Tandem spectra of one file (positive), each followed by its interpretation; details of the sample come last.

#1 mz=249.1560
115.0015:7
136.0740:100
137.0811:5
154.0488:7
154.0826:12 [C6H13NNaO2+ (loss of C6H9N)]
168.1059:5
177.0922:7
230.1022:4
231.0820:4
249.1552:17 [precursor]
Annotation?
Composition C12H22N2NaO2+; not identified further. Estimated probability 0.98. RT = 79 s

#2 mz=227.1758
104.0568:2
114.0920:100 [C6H12NO+ (loss of C6H11NO)]
114.1389:2
115.0959:10
116.0727:4
118.0852:3
183.1131:11 [C9H15N2O2+ (loss of C3H8)]
211.1083:3
227.1768:7 [precursor]
Which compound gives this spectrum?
Composition C12H23N2O2+; not identified further. Estimated probability 0.99. RT = 84 s

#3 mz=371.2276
89.0607:47 [C4H9O2+]
133.0852:62 [C6H13O3+]
134.0828:12
177.1118:34 [C8H17O4+ (loss of C8H18O5)]
183.0947:9
221.1404:12 [C10H21O5+ (loss of C6H14O4)]
283.1739:19 [C12H27O7+ (loss of C4H8O2)]
327.2005:21 [C14H31O8+ (loss of C2H4O)]
369.2491:7
371.2288:100 [precursor]
Identity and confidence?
Composition C16H35O9+; not identified further. Estimated probability 0.96. RT = 147 s

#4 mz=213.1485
95.0867:27 [C7H11+ (loss of C5H10O3)]
121.0568:19
149.1318:26 [C11H17+ (loss of CH2O2 + H2O)]
151.1486:31 [C11H19+ (loss of CH2O3)]
167.1480:32
168.1472:31
170.1535:27
195.1383:100 [C12H19O2+ (loss of H2O)]
196.1447:48
213.1485:26 [precursor]
What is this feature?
Composition C12H21O3+; not identified further. Estimated probability 0.99. RT = 291 s

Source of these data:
Organism or sample type: Homo sapiens
Instrument: maXis
Time: Week 10
Clinical group: healthy
Material: skin swab, chest
Method: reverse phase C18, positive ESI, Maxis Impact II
Dataset: Lululemon clothes study
Repository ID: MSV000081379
